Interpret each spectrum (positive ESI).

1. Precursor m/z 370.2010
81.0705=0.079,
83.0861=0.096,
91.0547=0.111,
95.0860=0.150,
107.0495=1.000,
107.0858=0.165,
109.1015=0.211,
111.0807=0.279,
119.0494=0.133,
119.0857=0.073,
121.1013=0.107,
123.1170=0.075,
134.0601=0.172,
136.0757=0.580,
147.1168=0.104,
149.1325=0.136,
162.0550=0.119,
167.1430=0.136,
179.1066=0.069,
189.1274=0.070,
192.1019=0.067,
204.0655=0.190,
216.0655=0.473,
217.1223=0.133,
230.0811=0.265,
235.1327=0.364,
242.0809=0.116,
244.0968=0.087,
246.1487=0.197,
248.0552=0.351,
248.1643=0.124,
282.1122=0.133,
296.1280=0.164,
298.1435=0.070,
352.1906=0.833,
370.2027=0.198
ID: Ion formula C22H28NO4+; adduct and structure open. Estimated probability 1.00. Elutes at 11.8 min.
Peak formulas, by exact mass: m/z 81.0705 C6H9+ | m/z 83.0861 C6H11+ | m/z 91.0547 C7H7+ | m/z 95.0860 C7H11+ | m/z 107.0495 C7H7O+ | m/z 107.0858 C8H11+ | m/z 109.1015 C8H13+ | m/z 111.0807 C7H11O+ | m/z 119.0494 C8H7O+ | m/z 119.0857 C9H11+ | m/z 121.1013 C9H13+ | m/z 123.1170 C9H15+ | m/z 134.0601 C8H8NO+ | m/z 136.0757 C8H10NO+ | m/z 147.1168 C11H15+ | m/z 149.1325 C11H17+ | m/z 162.0550 C9H8NO2+ | m/z 167.1430 C11H19O+ | m/z 179.1066 C11H15O2+ loss of C11H13NO2 | m/z 189.1274 C13H17O+ loss of C9H11NO3 | m/z 192.1019 C11H14NO2+ loss of C11H14O2 | m/z 204.0655 C11H10NO3+ loss of C11H18O | m/z 216.0655 C12H10NO3+ loss of C10H18O | m/z 217.1223 C14H17O2+ loss of C8H11NO2 | m/z 230.0811 C13H12NO3+ loss of C9H16O | m/z 235.1327 C14H19O3+ loss of C8H9NO | m/z 242.0809 C14H12NO3+ loss of C8H16O | m/z 244.0968 C14H14NO3+ loss of C8H14O | m/z 246.1487 C15H20NO2+ loss of C7H8O2 | m/z 248.1643 C15H22NO2+ loss of C7H6O2 | m/z 282.1122 C17H16NO3+ loss of C5H12O | m/z 296.1280 C18H18NO3+ loss of C4H10O | m/z 298.1435 C18H20NO3+ loss of C4H8O | m/z 352.1906 C22H26NO3+ loss of H2O | m/z 370.2027 precursor

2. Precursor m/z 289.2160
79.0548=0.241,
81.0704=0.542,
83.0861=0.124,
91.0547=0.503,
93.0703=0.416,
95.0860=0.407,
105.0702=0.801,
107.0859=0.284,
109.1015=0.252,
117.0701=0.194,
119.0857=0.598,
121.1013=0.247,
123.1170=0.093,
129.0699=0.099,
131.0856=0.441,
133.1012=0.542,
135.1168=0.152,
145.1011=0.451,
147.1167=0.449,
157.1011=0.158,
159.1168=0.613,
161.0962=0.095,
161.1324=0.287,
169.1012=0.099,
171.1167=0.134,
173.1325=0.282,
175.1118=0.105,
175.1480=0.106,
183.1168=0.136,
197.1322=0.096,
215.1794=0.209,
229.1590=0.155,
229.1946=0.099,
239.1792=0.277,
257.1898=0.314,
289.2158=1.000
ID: Ion formula C19H29O2+; adduct and structure open. Estimated probability 1.00. Elutes at 12.2 min.
Peak formulas, by exact mass: m/z 79.0548 C6H7+ | m/z 81.0704 C6H9+ | m/z 83.0861 C6H11+ | m/z 91.0547 C7H7+ loss of C12H22O2 | m/z 93.0703 C7H9+ loss of C12H20O2 | m/z 95.0860 C7H11+ loss of C12H18O2 | m/z 105.0702 C8H9+ loss of C11H20O2 | m/z 107.0859 C8H11+ loss of C11H18O2 | m/z 109.1015 C8H13+ loss of C11H16O2 | m/z 117.0701 C9H9+ loss of C10H20O2 | m/z 119.0857 C9H11+ loss of C10H18O2 | m/z 121.1013 C9H13+ loss of C10H16O2 | m/z 123.1170 C9H15+ loss of C10H14O2 | m/z 129.0699 C10H9+ loss of C9H20O2 | m/z 131.0856 C10H11+ loss of C9H18O2 | m/z 133.1012 C10H13+ loss of C9H16O2 | m/z 135.1168 C10H15+ loss of C9H14O2 | m/z 145.1011 C11H13+ loss of C8H16O2 | m/z 147.1167 C11H15+ loss of C8H14O2 | m/z 157.1011 C12H13+ loss of C7H16O2 | m/z 159.1168 C12H15+ loss of C7H14O2 | m/z 161.0962 C11H13O+ loss of C8H16O | m/z 161.1324 C12H17+ loss of C7H12O2 | m/z 171.1167 C13H15+ loss of C6H14O2 | m/z 173.1325 C13H17+ loss of C6H12O2 | m/z 175.1118 C12H15O+ loss of C7H14O | m/z 175.1480 C13H19+ loss of C6H10O2 | m/z 215.1794 C16H23+ loss of C3H6O2 | m/z 229.1590 C16H21O+ loss of C3H8O | m/z 229.1946 C17H25+ loss of C2H4O2 | m/z 239.1792 C18H23+ loss of CH6O2 | m/z 257.1898 C18H25O+ loss of CH4O | m/z 289.2158 precursor

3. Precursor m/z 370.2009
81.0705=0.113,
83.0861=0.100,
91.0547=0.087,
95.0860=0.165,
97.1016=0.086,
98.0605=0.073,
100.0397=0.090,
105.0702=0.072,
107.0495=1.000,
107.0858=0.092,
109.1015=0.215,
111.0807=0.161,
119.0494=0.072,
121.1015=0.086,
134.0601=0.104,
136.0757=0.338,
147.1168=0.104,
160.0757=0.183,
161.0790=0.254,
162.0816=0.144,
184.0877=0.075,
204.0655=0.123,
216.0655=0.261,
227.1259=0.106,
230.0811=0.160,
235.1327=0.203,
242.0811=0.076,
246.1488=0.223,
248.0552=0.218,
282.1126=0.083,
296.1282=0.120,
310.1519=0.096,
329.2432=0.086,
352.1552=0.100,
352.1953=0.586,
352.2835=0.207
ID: Ion formula C22H28NO4+; adduct and structure open. Estimated probability 1.00. Elutes at 12.2 min.
Peak formulas, by exact mass: m/z 81.0705 C6H9+ | m/z 83.0861 C6H11+ | m/z 91.0547 C7H7+ | m/z 95.0860 C7H11+ | m/z 97.1016 C7H13+ | m/z 98.0605 C5H8NO+ | m/z 100.0397 C4H6NO2+ | m/z 105.0702 C8H9+ | m/z 107.0495 C7H7O+ | m/z 107.0858 C8H11+ | m/z 109.1015 C8H13+ | m/z 111.0807 C7H11O+ | m/z 119.0494 C8H7O+ | m/z 121.1015 C9H13+ | m/z 134.0601 C8H8NO+ | m/z 136.0757 C8H10NO+ | m/z 147.1168 C11H15+ | m/z 160.0757 C10H10NO+ | m/z 204.0655 C11H10NO3+ loss of C11H18O | m/z 216.0655 C12H10NO3+ loss of C10H18O | m/z 230.0811 C13H12NO3+ loss of C9H16O | m/z 235.1327 C14H19O3+ loss of C8H9NO | m/z 242.0811 C14H12NO3+ loss of C8H16O | m/z 246.1488 C15H20NO2+ loss of C7H8O2 | m/z 282.1126 C17H16NO3+ loss of C5H12O | m/z 296.1282 C18H18NO3+ loss of C4H10O

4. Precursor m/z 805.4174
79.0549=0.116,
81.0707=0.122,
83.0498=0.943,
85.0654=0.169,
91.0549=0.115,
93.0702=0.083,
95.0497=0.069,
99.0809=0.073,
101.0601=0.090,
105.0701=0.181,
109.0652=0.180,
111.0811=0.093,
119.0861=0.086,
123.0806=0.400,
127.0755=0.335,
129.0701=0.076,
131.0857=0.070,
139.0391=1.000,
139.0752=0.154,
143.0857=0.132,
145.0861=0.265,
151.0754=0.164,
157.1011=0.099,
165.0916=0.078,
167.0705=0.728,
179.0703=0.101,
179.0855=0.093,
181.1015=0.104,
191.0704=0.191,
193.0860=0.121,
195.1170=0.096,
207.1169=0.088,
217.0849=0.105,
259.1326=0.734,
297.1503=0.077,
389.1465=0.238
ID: Ion formula C46H61O12+; adduct and structure open. Estimated probability 0.98. Elutes at 11.9 min.
Peak formulas, by exact mass: m/z 79.0549 C6H7+ | m/z 81.0707 C6H9+ | m/z 83.0498 C5H7O+ | m/z 85.0654 C5H9O+ | m/z 91.0549 C7H7+ | m/z 93.0702 C7H9+ | m/z 95.0497 C6H7O+ | m/z 99.0809 C6H11O+ | m/z 101.0601 C5H9O2+ | m/z 105.0701 C8H9+ | m/z 109.0652 C7H9O+ | m/z 111.0811 C7H11O+ | m/z 119.0861 C9H11+ | m/z 123.0806 C8H11O+ | m/z 127.0755 C7H11O2+ | m/z 129.0701 C10H9+ | m/z 131.0857 C10H11+ | m/z 139.0391 C7H7O3+ | m/z 139.0752 C8H11O2+ | m/z 143.0857 C11H11+ | m/z 145.0861 C7H13O3+ | m/z 151.0754 C9H11O2+ | m/z 157.1011 C12H13+ | m/z 165.0916 C10H13O2+ | m/z 167.0705 C9H11O3+ | m/z 179.0703 C10H11O3+ | m/z 179.0855 C14H11+ | m/z 181.1015 C14H13+ | m/z 191.0704 C11H11O3+ | m/z 193.0860 C11H13O3+ | m/z 195.1170 C15H15+ | m/z 207.1169 C16H15+ | m/z 259.1326 C16H19O3+
Ranked candidates for C23H30O6 [2M+H]+: Citreoviridin, COc1cc(=O)oc(C=CC=CC=CC(C)=CC2(C)OC(C)C(C)(O)C2O)c1C: 30% | Citreoviridin 1b, COc1cc(C=CC=CC=CC(C)=CC2(C)OC(C)C(C)(O)C2O)oc(=O)c1C: 13% | something else: 57%

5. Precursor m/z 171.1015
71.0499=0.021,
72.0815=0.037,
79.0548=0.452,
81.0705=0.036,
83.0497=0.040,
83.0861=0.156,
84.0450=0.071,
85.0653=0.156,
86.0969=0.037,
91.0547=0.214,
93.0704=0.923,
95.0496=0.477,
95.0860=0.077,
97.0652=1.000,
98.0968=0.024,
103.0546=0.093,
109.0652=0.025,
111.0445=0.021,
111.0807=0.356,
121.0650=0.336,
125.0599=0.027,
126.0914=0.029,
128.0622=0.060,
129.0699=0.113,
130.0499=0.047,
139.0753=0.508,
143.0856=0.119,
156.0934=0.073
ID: Ion C9H15O3+, likely [M+H]+ of C9H14O3; structure open. Estimated probability 0.76. Elutes at 12.0 min.
Peak formulas, by exact mass: m/z 79.0548 C6H7+ loss of C3H8O3 | m/z 83.0497 C5H7O+ loss of C4H8O2 | m/z 83.0861 C6H11+ loss of C3H4O3 | m/z 85.0653 C5H9O+ loss of C4H6O2 | m/z 91.0547 C7H7+ loss of C2H8O3 | m/z 93.0704 C7H9+ loss of C2H6O3 | m/z 95.0496 C6H7O+ loss of C3H8O2 | m/z 95.0860 C7H11+ loss of C2H4O3 | m/z 97.0652 C6H9O+ loss of C3H6O2 | m/z 103.0546 C8H7+ loss of CH8O3 | m/z 111.0807 C7H11O+ loss of C2H4O2 | m/z 121.0650 C8H9O+ loss of CH6O2 | m/z 139.0753 C8H11O2+ loss of CH4O

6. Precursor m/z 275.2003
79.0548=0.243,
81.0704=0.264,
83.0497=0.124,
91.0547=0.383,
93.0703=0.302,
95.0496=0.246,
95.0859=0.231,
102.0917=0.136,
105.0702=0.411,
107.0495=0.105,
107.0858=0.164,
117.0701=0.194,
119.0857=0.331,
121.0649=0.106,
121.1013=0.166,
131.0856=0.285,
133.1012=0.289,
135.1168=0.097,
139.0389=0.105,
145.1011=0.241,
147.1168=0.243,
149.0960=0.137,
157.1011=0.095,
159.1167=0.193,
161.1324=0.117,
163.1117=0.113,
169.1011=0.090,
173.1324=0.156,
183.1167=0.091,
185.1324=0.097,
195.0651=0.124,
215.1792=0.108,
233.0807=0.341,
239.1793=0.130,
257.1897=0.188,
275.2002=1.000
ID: Ion formula C18H27O2+; adduct and structure open. Estimated probability 1.00. Elutes at 11.8 min.
Peak formulas, by exact mass: m/z 79.0548 C6H7+ loss of C12H20O2 | m/z 81.0704 C6H9+ loss of C12H18O2 | m/z 83.0497 C5H7O+ loss of C13H20O | m/z 91.0547 C7H7+ loss of C11H20O2 | m/z 93.0703 C7H9+ loss of C11H18O2 | m/z 95.0496 C6H7O+ loss of C12H20O | m/z 95.0859 C7H11+ loss of C11H16O2 | m/z 105.0702 C8H9+ loss of C10H18O2 | m/z 107.0495 C7H7O+ loss of C11H20O | m/z 107.0858 C8H11+ loss of C10H16O2 | m/z 117.0701 C9H9+ loss of C9H18O2 | m/z 119.0857 C9H11+ loss of C9H16O2 | m/z 121.0649 C8H9O+ loss of C10H18O | m/z 121.1013 C9H13+ loss of C9H14O2 | m/z 131.0856 C10H11+ loss of C8H16O2 | m/z 133.1012 C10H13+ loss of C8H14O2 | m/z 135.1168 C10H15+ loss of C8H12O2 | m/z 145.1011 C11H13+ loss of C7H14O2 | m/z 147.1168 C11H15+ loss of C7H12O2 | m/z 149.0960 C10H13O+ loss of C8H14O | m/z 157.1011 C12H13+ loss of C6H14O2 | m/z 159.1167 C12H15+ loss of C6H12O2 | m/z 161.1324 C12H17+ loss of C6H10O2 | m/z 163.1117 C11H15O+ loss of C7H12O | m/z 173.1324 C13H17+ loss of C5H10O2 | m/z 185.1324 C14H17+ loss of C4H10O2 | m/z 215.1792 C16H23+ loss of C2H4O2 | m/z 239.1793 C18H23+ loss of 2 H2O | m/z 257.1897 C18H25O+ loss of H2O | m/z 275.2002 precursor

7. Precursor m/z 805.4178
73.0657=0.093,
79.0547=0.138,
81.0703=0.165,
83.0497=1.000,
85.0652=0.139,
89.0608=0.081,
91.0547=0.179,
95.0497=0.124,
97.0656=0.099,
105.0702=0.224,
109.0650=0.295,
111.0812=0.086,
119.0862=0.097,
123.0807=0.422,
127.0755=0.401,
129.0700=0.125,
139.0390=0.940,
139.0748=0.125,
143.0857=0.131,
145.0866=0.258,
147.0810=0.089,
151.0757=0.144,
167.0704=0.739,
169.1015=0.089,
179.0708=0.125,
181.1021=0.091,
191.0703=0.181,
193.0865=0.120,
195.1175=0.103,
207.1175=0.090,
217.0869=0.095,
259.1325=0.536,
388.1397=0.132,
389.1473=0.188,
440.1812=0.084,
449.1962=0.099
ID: Ion formula C46H61O12+; adduct and structure open. Estimated probability 0.98. Elutes at 12.0 min.
Peak formulas, by exact mass: m/z 73.0657 C4H9O+ | m/z 79.0547 C6H7+ | m/z 81.0703 C6H9+ | m/z 83.0497 C5H7O+ | m/z 85.0652 C5H9O+ | m/z 91.0547 C7H7+ | m/z 95.0497 C6H7O+ | m/z 97.0656 C6H9O+ | m/z 105.0702 C8H9+ | m/z 109.0650 C7H9O+ | m/z 111.0812 C7H11O+ | m/z 119.0862 C9H11+ | m/z 123.0807 C8H11O+ | m/z 127.0755 C7H11O2+ | m/z 129.0700 C10H9+ | m/z 139.0390 C7H7O3+ | m/z 139.0748 C8H11O2+ | m/z 143.0857 C11H11+ | m/z 145.0866 C7H13O3+ | m/z 147.0810 C10H11O+ | m/z 151.0757 C9H11O2+ | m/z 167.0704 C9H11O3+ | m/z 169.1015 C13H13+ | m/z 179.0708 C10H11O3+ | m/z 181.1021 C14H13+ | m/z 191.0703 C11H11O3+ | m/z 193.0865 C11H13O3+ | m/z 195.1175 C15H15+ | m/z 207.1175 C16H15+ | m/z 217.0869 C13H13O3+ | m/z 259.1325 C16H19O3+ | m/z 449.1962 C27H29O6+
Ranked candidates for C23H30O6 [2M+H]+: Citreoviridin, COc1cc(=O)oc(C=CC=CC=CC(C)=CC2(C)OC(C)C(C)(O)C2O)c1C: 30% | Citreoviridin 1b, COc1cc(C=CC=CC=CC(C)=CC2(C)OC(C)C(C)(O)C2O)oc(=O)c1C: 13% | something else: 57%

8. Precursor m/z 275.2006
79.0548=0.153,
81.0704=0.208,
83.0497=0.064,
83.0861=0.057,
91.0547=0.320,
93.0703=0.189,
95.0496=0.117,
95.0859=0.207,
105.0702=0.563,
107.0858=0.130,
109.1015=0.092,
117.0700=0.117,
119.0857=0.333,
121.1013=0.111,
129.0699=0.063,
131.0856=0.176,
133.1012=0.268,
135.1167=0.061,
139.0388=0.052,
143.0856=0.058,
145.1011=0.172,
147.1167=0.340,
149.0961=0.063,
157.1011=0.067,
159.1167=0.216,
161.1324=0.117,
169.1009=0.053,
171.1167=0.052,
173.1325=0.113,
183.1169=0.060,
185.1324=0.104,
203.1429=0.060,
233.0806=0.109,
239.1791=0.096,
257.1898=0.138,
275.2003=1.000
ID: Ion formula C18H27O2+; adduct and structure open. Estimated probability 1.00. Elutes at 12.3 min.
Peak formulas, by exact mass: m/z 79.0548 C6H7+ loss of C12H20O2 | m/z 81.0704 C6H9+ loss of C12H18O2 | m/z 83.0497 C5H7O+ loss of C13H20O | m/z 83.0861 C6H11+ loss of C12H16O2 | m/z 91.0547 C7H7+ loss of C11H20O2 | m/z 93.0703 C7H9+ loss of C11H18O2 | m/z 95.0496 C6H7O+ loss of C12H20O | m/z 95.0859 C7H11+ loss of C11H16O2 | m/z 105.0702 C8H9+ loss of C10H18O2 | m/z 107.0858 C8H11+ loss of C10H16O2 | m/z 109.1015 C8H13+ loss of C10H14O2 | m/z 117.0700 C9H9+ loss of C9H18O2 | m/z 119.0857 C9H11+ loss of C9H16O2 | m/z 121.1013 C9H13+ loss of C9H14O2 | m/z 129.0699 C10H9+ loss of C8H18O2 | m/z 131.0856 C10H11+ loss of C8H16O2 | m/z 133.1012 C10H13+ loss of C8H14O2 | m/z 135.1167 C10H15+ loss of C8H12O2 | m/z 143.0856 C11H11+ loss of C7H16O2 | m/z 145.1011 C11H13+ loss of C7H14O2 | m/z 147.1167 C11H15+ loss of C7H12O2 | m/z 149.0961 C10H13O+ loss of C8H14O | m/z 157.1011 C12H13+ loss of C6H14O2 | m/z 159.1167 C12H15+ loss of C6H12O2 | m/z 161.1324 C12H17+ loss of C6H10O2 | m/z 171.1167 C13H15+ loss of C5H12O2 | m/z 173.1325 C13H17+ loss of C5H10O2 | m/z 185.1324 C14H17+ loss of C4H10O2 | m/z 203.1429 C14H19O+ loss of C4H8O | m/z 239.1791 C18H23+ loss of 2 H2O | m/z 257.1898 C18H25O+ loss of H2O | m/z 275.2003 precursor

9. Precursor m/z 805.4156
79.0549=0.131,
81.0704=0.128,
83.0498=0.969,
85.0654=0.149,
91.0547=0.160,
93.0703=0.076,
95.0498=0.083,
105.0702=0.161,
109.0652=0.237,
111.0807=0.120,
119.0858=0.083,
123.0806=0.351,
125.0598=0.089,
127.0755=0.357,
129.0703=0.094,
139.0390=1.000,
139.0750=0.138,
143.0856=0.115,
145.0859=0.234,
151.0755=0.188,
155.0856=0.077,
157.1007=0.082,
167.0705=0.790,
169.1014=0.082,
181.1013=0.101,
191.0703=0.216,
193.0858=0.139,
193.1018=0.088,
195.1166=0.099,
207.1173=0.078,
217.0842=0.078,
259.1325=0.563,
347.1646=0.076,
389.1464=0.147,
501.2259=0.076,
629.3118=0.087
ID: Ion formula C46H61O12+; adduct and structure open. Estimated probability 0.98. Elutes at 12.0 min.
Peak formulas, by exact mass: m/z 79.0549 C6H7+ | m/z 81.0704 C6H9+ | m/z 83.0498 C5H7O+ | m/z 85.0654 C5H9O+ | m/z 91.0547 C7H7+ | m/z 93.0703 C7H9+ | m/z 95.0498 C6H7O+ | m/z 105.0702 C8H9+ | m/z 109.0652 C7H9O+ | m/z 111.0807 C7H11O+ | m/z 119.0858 C9H11+ | m/z 123.0806 C8H11O+ | m/z 125.0598 C7H9O2+ | m/z 127.0755 C7H11O2+ | m/z 129.0703 C10H9+ | m/z 139.0390 C7H7O3+ | m/z 139.0750 C8H11O2+ | m/z 143.0856 C11H11+ | m/z 145.0859 C7H13O3+ | m/z 151.0755 C9H11O2+ | m/z 155.0856 C12H11+ | m/z 157.1007 C12H13+ | m/z 167.0705 C9H11O3+ | m/z 169.1014 C13H13+ | m/z 181.1013 C14H13+ | m/z 191.0703 C11H11O3+ | m/z 193.0858 C11H13O3+ | m/z 193.1018 C15H13+ | m/z 195.1166 C15H15+ | m/z 207.1173 C16H15+ | m/z 259.1325 C16H19O3+ | m/z 347.1646 C23H23O3+ | m/z 629.3118 C38H45O8+ loss of C8H16O4
Ranked candidates for C23H30O6 [2M+H]+: Citreoviridin, COc1cc(=O)oc(C=CC=CC=CC(C)=CC2(C)OC(C)C(C)(O)C2O)c1C: 30% | Citreoviridin 1b, COc1cc(C=CC=CC=CC(C)=CC2(C)OC(C)C(C)(O)C2O)oc(=O)c1C: 13% | something else: 57%

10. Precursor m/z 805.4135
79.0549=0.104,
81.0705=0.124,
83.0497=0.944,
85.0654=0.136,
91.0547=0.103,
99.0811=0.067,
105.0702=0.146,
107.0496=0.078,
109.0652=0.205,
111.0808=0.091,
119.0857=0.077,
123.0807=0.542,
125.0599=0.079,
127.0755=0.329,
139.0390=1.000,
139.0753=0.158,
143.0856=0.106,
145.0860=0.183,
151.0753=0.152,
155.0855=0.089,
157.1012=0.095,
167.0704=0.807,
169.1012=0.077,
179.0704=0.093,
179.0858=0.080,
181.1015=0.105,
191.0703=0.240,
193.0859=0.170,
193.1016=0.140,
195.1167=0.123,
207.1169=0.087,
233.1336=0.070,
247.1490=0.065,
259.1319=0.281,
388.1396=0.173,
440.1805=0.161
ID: Ion formula C46H61O12+; adduct and structure open. Estimated probability 0.98. Elutes at 11.8 min.
Peak formulas, by exact mass: m/z 79.0549 C6H7+ | m/z 81.0705 C6H9+ | m/z 83.0497 C5H7O+ | m/z 85.0654 C5H9O+ | m/z 91.0547 C7H7+ | m/z 99.0811 C6H11O+ | m/z 105.0702 C8H9+ | m/z 107.0496 C7H7O+ | m/z 109.0652 C7H9O+ | m/z 111.0808 C7H11O+ | m/z 119.0857 C9H11+ | m/z 123.0807 C8H11O+ | m/z 125.0599 C7H9O2+ | m/z 127.0755 C7H11O2+ | m/z 139.0390 C7H7O3+ | m/z 139.0753 C8H11O2+ | m/z 143.0856 C11H11+ | m/z 145.0860 C7H13O3+ | m/z 151.0753 C9H11O2+ | m/z 155.0855 C12H11+ | m/z 157.1012 C12H13+ | m/z 167.0704 C9H11O3+ | m/z 169.1012 C13H13+ | m/z 179.0704 C10H11O3+ | m/z 179.0858 C14H11+ | m/z 181.1015 C14H13+ | m/z 191.0703 C11H11O3+ | m/z 193.0859 C11H13O3+ | m/z 193.1016 C15H13+ | m/z 195.1167 C15H15+ | m/z 207.1169 C16H15+ | m/z 233.1336 C18H17+ | m/z 247.1490 C19H19+
Ranked candidates for C23H30O6 [2M+H]+: Citreoviridin, COc1cc(=O)oc(C=CC=CC=CC(C)=CC2(C)OC(C)C(C)(O)C2O)c1C: 30% | Citreoviridin 1b, COc1cc(C=CC=CC=CC(C)=CC2(C)OC(C)C(C)(O)C2O)oc(=O)c1C: 13% | something else: 57%

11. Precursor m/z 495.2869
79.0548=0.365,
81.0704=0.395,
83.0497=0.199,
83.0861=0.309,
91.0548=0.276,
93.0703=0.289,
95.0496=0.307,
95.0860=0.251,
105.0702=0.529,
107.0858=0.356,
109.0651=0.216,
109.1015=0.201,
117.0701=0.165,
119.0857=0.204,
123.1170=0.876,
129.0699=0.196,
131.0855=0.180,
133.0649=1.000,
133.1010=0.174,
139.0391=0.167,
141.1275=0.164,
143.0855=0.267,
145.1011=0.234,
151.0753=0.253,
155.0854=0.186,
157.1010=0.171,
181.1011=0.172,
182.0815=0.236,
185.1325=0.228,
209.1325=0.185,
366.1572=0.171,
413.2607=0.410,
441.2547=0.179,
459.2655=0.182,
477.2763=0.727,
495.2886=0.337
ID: Formula only (level 4): ion C27H44O6P+; adduct uncertain. Elutes at 12.0 min.
Peak formulas, by exact mass: m/z 79.0548 C6H7+ | m/z 81.0704 C6H9+ | m/z 83.0497 C5H7O+ | m/z 83.0861 C6H11+ | m/z 91.0548 C7H7+ | m/z 93.0703 C7H9+ | m/z 95.0496 C6H7O+ | m/z 95.0860 C7H11+ | m/z 105.0702 C8H9+ | m/z 107.0858 C8H11+ | m/z 109.0651 C7H9O+ | m/z 109.1015 C8H13+ | m/z 117.0701 C9H9+ | m/z 119.0857 C9H11+ | m/z 123.1170 C9H15+ | m/z 129.0699 C10H9+ | m/z 131.0855 C10H11+ | m/z 133.0649 C9H9O+ | m/z 133.1010 C10H13+ | m/z 139.0391 C7H7O3+ | m/z 141.1275 C9H17O+ | m/z 143.0855 C11H11+ | m/z 145.1011 C11H13+ | m/z 151.0753 C9H11O2+ | m/z 155.0854 C12H11+ | m/z 157.1010 C12H13+ | m/z 181.1011 C14H13+ | m/z 185.1325 C14H17+ | m/z 209.1325 C16H17+ | m/z 441.2547 C27H38O3P+ loss of 3 H2O | m/z 459.2655 C27H40O4P+ loss of 2 H2O | m/z 477.2763 C27H42O5P+ loss of H2O | m/z 495.2886 precursor

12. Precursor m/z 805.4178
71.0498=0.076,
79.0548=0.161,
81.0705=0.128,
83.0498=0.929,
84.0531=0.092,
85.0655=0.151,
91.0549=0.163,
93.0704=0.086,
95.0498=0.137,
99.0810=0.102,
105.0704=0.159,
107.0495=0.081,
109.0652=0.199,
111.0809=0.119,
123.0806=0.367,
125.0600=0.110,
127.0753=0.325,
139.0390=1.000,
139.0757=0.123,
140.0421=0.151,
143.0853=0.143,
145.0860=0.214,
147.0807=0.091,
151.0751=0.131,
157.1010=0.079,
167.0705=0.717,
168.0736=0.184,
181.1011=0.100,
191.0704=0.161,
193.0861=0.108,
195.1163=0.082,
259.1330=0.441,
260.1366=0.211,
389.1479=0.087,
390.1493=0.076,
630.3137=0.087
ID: Ion formula C46H61O12+; adduct and structure open. Estimated probability 0.98. Elutes at 12.0 min.
Peak formulas, by exact mass: m/z 71.0498 C4H7O+ | m/z 79.0548 C6H7+ | m/z 81.0705 C6H9+ | m/z 83.0498 C5H7O+ | m/z 85.0655 C5H9O+ | m/z 91.0549 C7H7+ | m/z 93.0704 C7H9+ | m/z 95.0498 C6H7O+ | m/z 99.0810 C6H11O+ | m/z 105.0704 C8H9+ | m/z 107.0495 C7H7O+ | m/z 109.0652 C7H9O+ | m/z 111.0809 C7H11O+ | m/z 123.0806 C8H11O+ | m/z 125.0600 C7H9O2+ | m/z 127.0753 C7H11O2+ | m/z 139.0390 C7H7O3+ | m/z 139.0757 C8H11O2+ | m/z 143.0853 C11H11+ | m/z 145.0860 C7H13O3+ | m/z 147.0807 C10H11O+ | m/z 151.0751 C9H11O2+ | m/z 157.1010 C12H13+ | m/z 167.0705 C9H11O3+ | m/z 181.1011 C14H13+ | m/z 191.0704 C11H11O3+ | m/z 193.0861 C11H13O3+ | m/z 195.1163 C15H15+ | m/z 259.1330 C16H19O3+
Ranked candidates for C23H30O6 [2M+H]+: Citreoviridin, COc1cc(=O)oc(C=CC=CC=CC(C)=CC2(C)OC(C)C(C)(O)C2O)c1C: 30% | Citreoviridin 1b, COc1cc(C=CC=CC=CC(C)=CC2(C)OC(C)C(C)(O)C2O)oc(=O)c1C: 13% | something else: 57%

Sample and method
Species named by the depositors: Streptomyces
Acquired on: Q Exactive
Sample metadata: genotype: wild type; extract: methanol
Study: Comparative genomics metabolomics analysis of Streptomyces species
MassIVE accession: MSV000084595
